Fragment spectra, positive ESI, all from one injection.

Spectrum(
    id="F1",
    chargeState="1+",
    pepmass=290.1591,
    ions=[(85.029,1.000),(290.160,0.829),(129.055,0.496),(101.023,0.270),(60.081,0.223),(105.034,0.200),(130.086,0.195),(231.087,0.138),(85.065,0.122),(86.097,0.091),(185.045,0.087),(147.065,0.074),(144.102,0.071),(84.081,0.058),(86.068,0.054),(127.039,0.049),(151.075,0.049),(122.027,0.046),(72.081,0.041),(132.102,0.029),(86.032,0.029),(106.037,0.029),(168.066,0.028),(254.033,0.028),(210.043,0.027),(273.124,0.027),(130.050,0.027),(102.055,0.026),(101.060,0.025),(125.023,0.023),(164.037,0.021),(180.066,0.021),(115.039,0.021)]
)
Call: CAR 6:1;O2, C13H23NO6, [M+H]+; acylcarnitine by its class-specific fragments. Eluted at 1.2 min.
Annotated peaks: 60.081 C3H10N+ | 72.081 C4H10N+ | 84.081 C5H10N+ | 85.029 C4H5O2+ | 85.065 C5H9O+ | 86.097 C5H12N+ | 101.023 C4H5O3+ (loss of C9H19NO3) | 105.034 C7H5O+ (loss of C6H19NO5) | 127.039 C6H7O3+ (loss of C7H17NO3) | 129.055 C6H9O3+ (loss of C7H15NO3) | 130.086 C6H12NO2+ (loss of C7H12O4) | 144.102 C7H14NO2+ (loss of C6H10O4) | 147.065 C6H11O4+ (loss of C7H13NO2) | 151.075 C9H11O2+ (loss of C4H13NO4) | 231.087 C10H15O6+ (loss of C3H9N) | 290.160 C13H24NO6+ precursor

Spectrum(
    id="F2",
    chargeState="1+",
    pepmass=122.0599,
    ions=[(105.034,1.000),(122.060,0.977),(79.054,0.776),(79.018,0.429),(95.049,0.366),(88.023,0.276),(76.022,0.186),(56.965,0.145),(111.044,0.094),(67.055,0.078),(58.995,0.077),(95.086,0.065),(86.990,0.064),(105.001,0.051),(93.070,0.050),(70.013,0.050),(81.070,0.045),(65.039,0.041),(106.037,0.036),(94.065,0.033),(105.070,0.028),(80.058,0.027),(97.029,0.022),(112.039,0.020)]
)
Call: The ion is C7H8NO+. Class: Benzene and substituted derivatives. Estimated probability 1.00. Eluted at 1.1 min.
Annotated peaks: 65.039 C5H5+ (loss of C2H3NO) | 67.055 C5H7+ (loss of C2HNO) | 79.018 C5H3O+ (loss of C2H5N) | 79.054 C6H7+ (loss of HNCO) | 95.049 C6H7O+ (loss of HCN) | 105.034 C7H5O+ (loss of NH3) | 122.060 C7H8NO+ precursor

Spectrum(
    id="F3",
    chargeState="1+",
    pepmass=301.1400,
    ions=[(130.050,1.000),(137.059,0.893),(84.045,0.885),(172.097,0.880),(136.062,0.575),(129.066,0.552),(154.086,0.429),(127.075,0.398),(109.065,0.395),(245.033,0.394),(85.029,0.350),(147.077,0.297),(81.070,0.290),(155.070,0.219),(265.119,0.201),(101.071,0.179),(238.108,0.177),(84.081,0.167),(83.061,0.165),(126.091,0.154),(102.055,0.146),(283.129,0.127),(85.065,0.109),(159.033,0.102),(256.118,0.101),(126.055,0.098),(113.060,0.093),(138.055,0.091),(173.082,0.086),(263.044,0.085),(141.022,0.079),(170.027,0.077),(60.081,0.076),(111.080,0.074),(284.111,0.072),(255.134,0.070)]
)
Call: Ion C13H21N2O6+, likely [M+H]+ of C13H20N2O6; structure open. Class: Carboxylic acids and derivatives. Estimated probability 0.92. Eluted at 1.2 min.
Annotated peaks: 60.081 C3H10N+ | 81.070 C6H9+ | 83.061 C4H7N2+ | 84.045 C4H6NO+ | 84.081 C5H10N+ | 85.029 C4H5O2+ | 85.065 C5H9O+ | 101.071 C4H9N2O+ | 102.055 C4H8NO2+ (loss of C9H13NO4) | 109.065 C7H9O+ (loss of C6H12N2O5) | 111.080 C7H11O+ (loss of C6H10N2O5) | 113.060 C6H9O2+ (loss of C7H12N2O4) | 126.055 C6H8NO2+ (loss of C7H13NO4) | 126.091 C7H12NO+ (loss of C6H9NO5) | 127.075 C7H11O2+ (loss of C6H10N2O4) | 129.066 C5H9N2O2+ (loss of C8H12O4) | 130.050 C5H8NO3+ (loss of C8H13NO3) | 137.059 C8H9O2+ (loss of C5H12N2O4) | 138.055 C7H8NO2+ (loss of C6H13NO4) | 147.077 C5H11N2O3+ (loss of C8H10O3) | 154.086 C8H12NO2+ (loss of C5H9NO4) | 155.070 C8H11O3+ (loss of C5H10N2O3) | 172.097 C8H14NO3+ (loss of C5H7NO3) | 173.082 C8H13O4+ (loss of C5H8N2O2) | 238.108 C12H16NO4+ (loss of CH5NO2) | 255.134 C12H19N2O4+ (loss of CH2O2) | 256.118 C12H18NO5+ (loss of CH3NO) | 265.119 C13H17N2O4+ (loss of 2 H2O) | 283.129 C13H19N2O5+ (loss of H2O) | 284.111 C13H18NO6+ (loss of NH3)

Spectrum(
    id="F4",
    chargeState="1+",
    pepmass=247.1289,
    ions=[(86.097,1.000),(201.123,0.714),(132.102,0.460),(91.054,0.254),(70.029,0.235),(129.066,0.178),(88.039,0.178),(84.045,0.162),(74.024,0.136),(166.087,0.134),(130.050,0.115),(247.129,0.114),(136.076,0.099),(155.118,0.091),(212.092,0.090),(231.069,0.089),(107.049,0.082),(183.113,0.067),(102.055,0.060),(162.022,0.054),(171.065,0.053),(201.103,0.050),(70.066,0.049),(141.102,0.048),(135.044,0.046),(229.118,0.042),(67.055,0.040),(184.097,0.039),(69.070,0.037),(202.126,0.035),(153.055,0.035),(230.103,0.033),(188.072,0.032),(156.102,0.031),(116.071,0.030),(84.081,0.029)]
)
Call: Ion C10H19N2O5+, likely [M+H]+ of C10H18N2O5; structure open. Estimated probability 0.93. Eluted at 0.9 min.
Ranked candidates for C10H18N2O5 [M+H]+: beta-Aspartylleucine, CC(C)CC(NC(=O)CC(N)C(=O)O)C(=O)O: 0.43 | Asp-Ile, CCC(C)C(NC(=O)C(N)CC(=O)O)C(=O)O: 0.03 | not listed: 0.54
Annotated peaks: 70.029 C3H4NO+ (loss of C7H15NO4) | 70.066 C4H8N+ (loss of C6H11NO5) | 74.024 C2H4NO2+ (loss of C8H15NO3) | 84.045 C4H6NO+ (loss of C6H13NO4) | 86.097 C5H12N+ (loss of C5H7NO5) | 88.039 C3H6NO2+ (loss of C7H13NO3) | 91.054 C7H7+ (loss of C3H12N2O5) | 102.055 C4H8NO2+ (loss of C6H11NO3) | 107.049 C7H7O+ (loss of C3H12N2O4) | 129.066 C5H9N2O2+ (loss of C5H10O3) | 130.050 C5H8NO3+ (loss of C5H11NO2) | 132.102 C6H14NO2+ (loss of C4H5NO3) | 135.044 C8H7O2+ (loss of C2H12N2O3) | 136.076 C8H10NO+ (loss of C2H9NO4) | 141.102 C7H13N2O+ (loss of C3H6O4) | 155.118 C8H15N2O+ (loss of C2H4O4) | 166.087 C9H12NO2+ (loss of CH7NO3) | 171.065 C8H11O4+ (loss of C2H8N2O) | 183.113 C9H15N2O2+ (loss of CH2O2 + H2O) | 201.123 C9H17N2O3+ (loss of CH2O2) | 212.092 C10H14NO4+ (loss of H2O + NH3) | 229.118 C10H17N2O4+ (loss of H2O) | 247.129 C10H19N2O5+ precursor

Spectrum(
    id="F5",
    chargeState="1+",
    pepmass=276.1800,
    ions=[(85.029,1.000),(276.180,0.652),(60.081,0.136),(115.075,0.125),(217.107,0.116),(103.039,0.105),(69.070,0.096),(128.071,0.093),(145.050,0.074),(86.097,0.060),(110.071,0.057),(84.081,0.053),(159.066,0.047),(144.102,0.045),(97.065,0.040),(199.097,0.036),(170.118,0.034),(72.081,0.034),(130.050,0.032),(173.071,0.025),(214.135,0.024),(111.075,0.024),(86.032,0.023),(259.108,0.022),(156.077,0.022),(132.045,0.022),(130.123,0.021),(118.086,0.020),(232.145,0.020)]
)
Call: acylcarnitine; CAR 6:0;O; C13H25NO5; [M+H]+. Eluted at 1.0 min.
Annotated peaks: 60.081 C3H10N+ | 69.070 C5H9+ | 84.081 C5H10N+ (loss of C8H16O5) | 85.029 C4H5O2+ (loss of C9H21NO3) | 86.097 C5H12N+ (loss of C8H14O5) | 103.039 C4H7O3+ (loss of C9H19NO2) | 115.075 C6H11O2+ (loss of C7H15NO3) | 128.071 C6H10NO2+ (loss of C7H16O3) | 144.102 C7H14NO2+ (loss of C6H12O3) | 145.050 C6H9O4+ (loss of C7H17NO) | 159.066 C7H11O4+ (loss of C6H15NO) | 217.107 C10H17O5+ (loss of C3H9N) | 276.180 C13H26NO5+ precursor

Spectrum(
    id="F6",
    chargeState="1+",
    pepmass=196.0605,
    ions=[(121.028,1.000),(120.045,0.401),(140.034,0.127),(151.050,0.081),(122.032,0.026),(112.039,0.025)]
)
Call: Ion C9H10NO4+, likely [M+H]+ of C9H9NO4; structure open. Estimated probability 0.98. Eluted at 0.8 min.
Ranked candidates for C9H9NO4 [M+H]+: Salicyluric acid, O=C(O)CNC(=O)c1ccccc1O: 0.06 | m-Hydroxyhippuric acid, O=C(O)CNC(=O)c1cccc(O)c1: 0.04 | 4-Hydroxyhippuric acid, O=C(O)CNC(=O)c1ccc(O)cc1: 0.04 | not listed: 0.86
Annotated peaks: 120.045 C7H6NO+ (loss of C2H4O3) | 121.028 C7H5O2+ (loss of C2H5NO2) | 140.034 C6H6NO3+ (loss of C3H4O)

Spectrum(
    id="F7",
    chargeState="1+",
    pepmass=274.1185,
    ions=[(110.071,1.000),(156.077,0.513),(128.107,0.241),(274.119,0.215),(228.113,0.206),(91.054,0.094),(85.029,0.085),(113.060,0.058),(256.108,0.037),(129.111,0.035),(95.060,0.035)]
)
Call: [M+H]+ of C14H15N3O3; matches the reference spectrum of O=C(Cc1ccccc1)NC(Cc1cnc[nH]1)C(=O)O. Eluted at 0.9 min.
Annotated peaks: 91.054 C7H7+ benzyl/tropylium | 95.060 C5H7N2+ (loss of C9H9NO3) | 110.071 C5H8N3+ histidine immonium | 156.077 C6H10N3O2+ (loss of C8H6O) | 228.113 C13H14N3O+ (loss of CH2O2) | 256.108 C14H14N3O2+ (loss of H2O) | 274.119 C14H16N3O3+ precursor

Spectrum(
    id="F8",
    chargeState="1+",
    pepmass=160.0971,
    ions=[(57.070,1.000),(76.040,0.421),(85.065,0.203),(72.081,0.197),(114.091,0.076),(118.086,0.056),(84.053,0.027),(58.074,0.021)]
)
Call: Ion C7H14NO3+, likely [M+H]+ of C7H13NO3; structure open. Class: Carboxylic acids and derivatives. Estimated probability 0.99. Eluted at 1.0 min.
Ranked candidates for C7H13NO3 [M+H]+: Gly-C5:0, CCCCC(=O)NCC(=O)O: 0.18 | Isovalerylglycine, CC(C)CC(=O)NCC(=O)O: 0.08 | not listed: 0.74
Annotated peaks: 57.070 C4H9+ (loss of C3H5NO3) | 72.081 C4H10N+ (loss of C3H4O3) | 76.040 C2H6NO2+ (loss of C5H8O) | 85.065 C5H9O+ (loss of C2H5NO2) | 114.091 C6H12NO+ (loss of CH2O2) | 118.086 C5H12NO2+ (loss of C2H2O)

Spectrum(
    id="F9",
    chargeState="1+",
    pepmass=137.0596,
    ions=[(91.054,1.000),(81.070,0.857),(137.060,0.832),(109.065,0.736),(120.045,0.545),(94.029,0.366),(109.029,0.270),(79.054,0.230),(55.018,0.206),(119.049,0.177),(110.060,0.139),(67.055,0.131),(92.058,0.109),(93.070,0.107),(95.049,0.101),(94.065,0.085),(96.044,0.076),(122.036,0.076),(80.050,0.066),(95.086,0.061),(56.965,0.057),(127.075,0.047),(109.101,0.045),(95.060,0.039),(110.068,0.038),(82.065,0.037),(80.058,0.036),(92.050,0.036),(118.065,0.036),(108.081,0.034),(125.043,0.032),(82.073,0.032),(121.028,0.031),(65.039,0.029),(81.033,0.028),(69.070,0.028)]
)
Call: The ion is C8H9O2+. Estimated probability 1.00. Co-elutes with F3, which gives this ion as a fragment: possibly formed in the source. Eluted at 1.1 min.
Annotated peaks: 55.018 C3H3O+ (loss of C5H6O) | 67.055 C5H7+ (loss of C3H2O2) | 79.054 C6H7+ (loss of C2H2O2) | 81.070 C6H9+ (loss of C2O2) | 91.054 C7H7+ (loss of CH2O2) | 93.070 C7H9+ (loss of CO2) | 95.049 C6H7O+ (loss of C2H2O) | 109.029 C6H5O2+ (loss of C2H4) | 109.065 C7H9O+ (loss of CO) | 119.049 C8H7O+ (loss of H2O) | 137.060 C8H9O2+ precursor

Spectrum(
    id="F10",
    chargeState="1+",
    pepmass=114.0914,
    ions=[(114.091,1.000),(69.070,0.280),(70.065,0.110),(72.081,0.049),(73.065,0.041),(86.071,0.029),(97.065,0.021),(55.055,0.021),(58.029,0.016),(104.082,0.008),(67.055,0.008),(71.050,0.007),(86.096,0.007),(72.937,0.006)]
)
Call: The ion is C6H12NO+. Estimated probability 1.00. Eluted at 0.8 min.
Annotated peaks: 55.055 C4H7+ (loss of C2H5NO) | 58.029 C2H4NO+ (loss of C4H8) | 69.070 C5H9+ (loss of CH3NO) | 70.065 C4H8N+ (loss of C2H4O) | 72.081 C4H10N+ (loss of C2H2O) | 73.065 C4H9O+ (loss of C2H3N) | 97.065 C6H9O+ (loss of NH3) | 114.091 C6H12NO+ precursor

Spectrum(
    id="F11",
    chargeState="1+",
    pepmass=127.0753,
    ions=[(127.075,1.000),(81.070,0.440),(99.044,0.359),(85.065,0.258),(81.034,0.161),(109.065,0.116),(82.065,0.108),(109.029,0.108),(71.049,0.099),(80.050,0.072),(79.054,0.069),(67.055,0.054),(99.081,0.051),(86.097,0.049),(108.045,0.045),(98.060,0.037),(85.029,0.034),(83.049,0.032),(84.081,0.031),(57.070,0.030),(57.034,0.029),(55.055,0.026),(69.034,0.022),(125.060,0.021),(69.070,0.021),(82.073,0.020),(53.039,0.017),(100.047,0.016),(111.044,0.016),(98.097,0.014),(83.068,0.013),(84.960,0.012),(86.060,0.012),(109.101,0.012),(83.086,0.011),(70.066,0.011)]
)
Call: Level 4: C7H11O2+. Eluted at 1.2 min.
Annotated peaks: 55.055 C4H7+ (loss of C3H4O2) | 57.034 C3H5O+ (loss of C4H6O) | 57.070 C4H9+ (loss of C3H2O2) | 67.055 C5H7+ (loss of C2H4O2) | 69.034 C4H5O+ (loss of C3H6O) | 69.070 C5H9+ (loss of C2H2O2) | 71.049 C4H7O+ (loss of C3H4O) | 79.054 C6H7+ (loss of CH4O2) | 81.034 C5H5O+ (loss of C2H6O) | 81.070 C6H9+ (loss of CH2O2) | 83.049 C5H7O+ (loss of C2H4O) | 85.029 C4H5O2+ (loss of C3H6) | 85.065 C5H9O+ (loss of C2H2O) | 99.044 C5H7O2+ (loss of C2H4) | 99.081 C6H11O+ (loss of CO) | 109.065 C7H9O+ (loss of H2O) | 127.075 C7H11O2+ precursor

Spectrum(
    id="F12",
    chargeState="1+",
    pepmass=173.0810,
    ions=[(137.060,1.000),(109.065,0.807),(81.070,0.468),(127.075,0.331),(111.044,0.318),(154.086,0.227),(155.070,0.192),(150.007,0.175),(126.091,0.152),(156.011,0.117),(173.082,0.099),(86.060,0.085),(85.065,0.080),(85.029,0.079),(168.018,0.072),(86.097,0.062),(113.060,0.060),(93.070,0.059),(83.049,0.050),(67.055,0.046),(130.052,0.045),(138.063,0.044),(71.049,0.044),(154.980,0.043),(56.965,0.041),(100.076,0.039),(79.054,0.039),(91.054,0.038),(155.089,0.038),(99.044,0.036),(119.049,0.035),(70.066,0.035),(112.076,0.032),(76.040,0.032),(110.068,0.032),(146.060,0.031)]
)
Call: The ion is C8H13O4+. Estimated probability 1.00. Eluted at 0.8 min.
Annotated peaks: 67.055 C5H7+ (loss of C3H6O4) | 71.049 C4H7O+ (loss of C4H6O3) | 81.070 C6H9+ (loss of C2H4O4) | 83.049 C5H7O+ (loss of C3H6O3) | 85.029 C4H5O2+ (loss of C4H8O2) | 85.065 C5H9O+ (loss of C3H4O3) | 93.070 C7H9+ (loss of CH4O4) | 109.065 C7H9O+ (loss of CH2O2 + H2O) | 111.044 C6H7O2+ (loss of C2H6O2) | 113.060 C6H9O2+ (loss of C2H4O2) | 127.075 C7H11O2+ (loss of CH2O2) | 137.060 C8H9O2+ (loss of 2 H2O) | 155.070 C8H11O3+ (loss of H2O) | 173.082 C8H13O4+ precursor

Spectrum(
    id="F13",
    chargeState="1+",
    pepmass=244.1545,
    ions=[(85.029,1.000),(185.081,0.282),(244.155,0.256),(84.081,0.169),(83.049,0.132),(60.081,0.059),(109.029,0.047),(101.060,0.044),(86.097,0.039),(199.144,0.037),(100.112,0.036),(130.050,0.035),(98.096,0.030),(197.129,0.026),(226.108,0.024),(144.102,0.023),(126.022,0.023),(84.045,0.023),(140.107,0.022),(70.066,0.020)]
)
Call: Level 3: CAR 5:1 | C12H21NO4 | [M+H]+. Eluted at 1.2 min.
Annotated peaks: 60.081 C3H10N+ (loss of C9H12O4) | 83.049 C5H7O+ (loss of C7H15NO3) | 84.081 C5H10N+ (loss of C7H12O4) | 85.029 C4H5O2+ (loss of C8H17NO2) | 101.060 C5H9O2+ (loss of C7H13NO2) | 109.029 C6H5O2+ (loss of C6H17NO2) | 185.081 C9H13O4+ (loss of C3H9N) | 244.155 C12H22NO4+ precursor

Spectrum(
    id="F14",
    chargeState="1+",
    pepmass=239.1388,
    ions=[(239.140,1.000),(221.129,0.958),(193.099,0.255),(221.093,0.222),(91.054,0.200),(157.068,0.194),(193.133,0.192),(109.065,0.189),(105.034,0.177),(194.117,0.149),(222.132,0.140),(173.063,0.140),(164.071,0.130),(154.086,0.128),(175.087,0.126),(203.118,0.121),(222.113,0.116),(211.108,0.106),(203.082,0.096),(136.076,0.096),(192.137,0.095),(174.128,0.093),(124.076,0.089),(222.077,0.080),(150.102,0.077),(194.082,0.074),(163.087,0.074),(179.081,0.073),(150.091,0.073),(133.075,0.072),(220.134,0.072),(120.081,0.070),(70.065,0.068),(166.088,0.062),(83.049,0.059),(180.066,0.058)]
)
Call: Ion C12H19N2O3+, likely [M+H]+ of C12H18N2O3; structure open. Estimated probability 0.84. Eluted at 1.2 min.
Annotated peaks: 70.065 C4H8N+ (loss of C8H11NO3) | 83.049 C5H7O+ (loss of C7H12N2O2) | 91.054 C7H7+ (loss of C5H12N2O3) | 105.034 C7H5O+ (loss of C5H14N2O2) | 109.065 C7H9O+ (loss of C5H10N2O2) | 120.081 C8H10N+ (loss of C4H9NO3) | 124.076 C7H10NO+ (loss of C5H9NO2) | 133.075 C8H9N2+ (loss of C4H10O3) | 136.076 C8H10NO+ (loss of C4H9NO2) | 150.091 C9H12NO+ (loss of C3H7NO2) | 154.086 C8H12NO2+ (loss of C4H7NO) | 163.087 C9H11N2O+ (loss of C3H8O2) | 164.071 C9H10NO2+ (loss of C3H9NO) | 166.088 C9H12NO2+ (loss of C3H7NO) | 175.087 C10H11N2O+ (loss of C2H8O2) | 179.081 C9H11N2O2+ (loss of C3H8O) | 180.066 C9H10NO3+ (loss of C3H9N) | 193.133 C11H17N2O+ (loss of CH2O2) | 194.082 C10H12NO3+ (loss of C2H7N) | 194.117 C11H16NO2+ (loss of CH3NO) | 203.118 C12H15N2O+ (loss of 2 H2O) | 211.108 C10H15N2O3+ (loss of C2H4) | 221.129 C12H17N2O2+ (loss of H2O) | 222.113 C12H16NO3+ (loss of NH3) | 239.140 C12H19N2O3+ precursor

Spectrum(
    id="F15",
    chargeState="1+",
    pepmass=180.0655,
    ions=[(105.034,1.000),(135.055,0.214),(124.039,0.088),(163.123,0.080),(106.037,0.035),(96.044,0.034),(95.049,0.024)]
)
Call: The ion is C9H10NO3+. Class: Benzene and substituted derivatives. Estimated probability 1.00. Eluted at 0.8 min.
Annotated peaks: 105.034 C7H5O+ (loss of C2H5NO2) | 124.039 C6H6NO2+ (loss of C3H4O)

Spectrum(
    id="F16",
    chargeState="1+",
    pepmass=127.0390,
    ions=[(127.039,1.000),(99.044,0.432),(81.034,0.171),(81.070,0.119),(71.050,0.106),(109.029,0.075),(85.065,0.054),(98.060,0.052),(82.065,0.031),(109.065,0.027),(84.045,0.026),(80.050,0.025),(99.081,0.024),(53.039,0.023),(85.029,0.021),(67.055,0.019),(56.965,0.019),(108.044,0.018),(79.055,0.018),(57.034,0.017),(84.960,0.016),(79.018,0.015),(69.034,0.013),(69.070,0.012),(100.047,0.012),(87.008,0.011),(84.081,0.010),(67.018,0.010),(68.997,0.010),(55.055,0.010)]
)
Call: The ion is C6H7O3+. Estimated probability 1.00. Eluted at 0.9 min.
Annotated peaks: 53.039 C4H5+ (loss of C2H2O3) | 57.034 C3H5O+ (loss of C3H2O2) | 71.050 C4H7O+ (loss of C2O2) | 81.034 C5H5O+ (loss of CH2O2) | 85.029 C4H5O2+ (loss of C2H2O) | 99.044 C5H7O2+ (loss of CO) | 109.029 C6H5O2+ (loss of H2O) | 127.039 C6H7O3+ precursor

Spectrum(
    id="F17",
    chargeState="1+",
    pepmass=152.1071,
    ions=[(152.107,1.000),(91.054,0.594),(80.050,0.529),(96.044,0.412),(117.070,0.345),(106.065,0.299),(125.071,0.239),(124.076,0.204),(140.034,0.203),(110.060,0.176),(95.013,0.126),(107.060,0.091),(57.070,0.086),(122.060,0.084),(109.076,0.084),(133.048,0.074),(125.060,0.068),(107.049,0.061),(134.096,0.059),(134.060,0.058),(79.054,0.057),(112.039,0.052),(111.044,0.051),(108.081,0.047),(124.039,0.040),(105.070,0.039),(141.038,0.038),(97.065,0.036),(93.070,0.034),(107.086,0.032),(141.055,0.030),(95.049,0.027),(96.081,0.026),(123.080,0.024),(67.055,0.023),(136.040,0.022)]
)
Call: The ion is C9H14NO+. Estimated probability 1.00. Eluted at 0.9 min.
Ranked candidates for C9H13NO [M+H]+: Phenylalaninol, NC(CO)Cc1ccccc1: 0.10 | not listed: 0.90
Annotated peaks: 57.070 C4H9+ (loss of C5H5NO) | 79.054 C6H7+ (loss of C3H7NO) | 80.050 C5H6N+ (loss of C4H8O) | 91.054 C7H7+ (loss of C2H7NO) | 93.070 C7H9+ (loss of C2H5NO) | 95.049 C6H7O+ (loss of C3H7N) | 96.044 C5H6NO+ (loss of C4H8) | 96.081 C6H10N+ (loss of C3H4O) | 97.065 C6H9O+ (loss of C3H5N) | 105.070 C8H9+ (loss of CH5NO) | 106.065 C7H8N+ (loss of C2H6O) | 107.049 C7H7O+ (loss of C2H7N) | 107.086 C8H11+ (loss of CH3NO) | 108.081 C7H10N+ (loss of C2H4O) | 110.060 C6H8NO+ (loss of C3H6) | 117.070 C9H9+ (loss of H2O + NH3) | 122.060 C7H8NO+ (loss of C2H6) | 123.080 C8H11O+ (loss of CH3N) | 124.076 C7H10NO+ (loss of C2H4) | 134.096 C9H12N+ (loss of H2O) | 152.107 C9H14NO+ precursor

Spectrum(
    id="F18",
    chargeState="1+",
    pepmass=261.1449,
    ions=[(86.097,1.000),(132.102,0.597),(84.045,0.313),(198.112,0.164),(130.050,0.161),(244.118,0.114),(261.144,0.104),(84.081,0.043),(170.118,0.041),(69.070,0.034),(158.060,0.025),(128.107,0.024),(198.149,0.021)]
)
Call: C11H20N2O5, seen as [M+H]+. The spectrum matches gamma-Glutamylleucine, CC(C)CC(NC(=O)CCC(N)C(=O)O)C(=O)O (MSI level 2). No standard was run, so an isomer is possible. (Organic acids and derivatives > Carboxylic acids and derivatives). Eluted at 1.1 min.
Annotated peaks: 84.045 C4H6NO+ (loss of C7H15NO4) | 86.097 C5H12N+ (loss of C6H9NO5) | 130.050 C5H8NO3+ (loss of C6H13NO2) | 132.102 C6H14NO2+ (loss of C5H7NO3) | 170.118 C9H16NO2+ (loss of C2H5NO3) | 198.112 C10H16NO3+ (loss of CH5NO2) | 244.118 C11H18NO5+ (loss of NH3) | 261.144 C11H21N2O5+ precursor

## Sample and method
Sample origin: Homo sapiens
Mass spectrometer: Q Exactive
Material: urine
Clinical group: healthy
Extract: methanol
Method: C18 positive ESI, Q Exactive
Project: Amerindians UrbanizationGradient
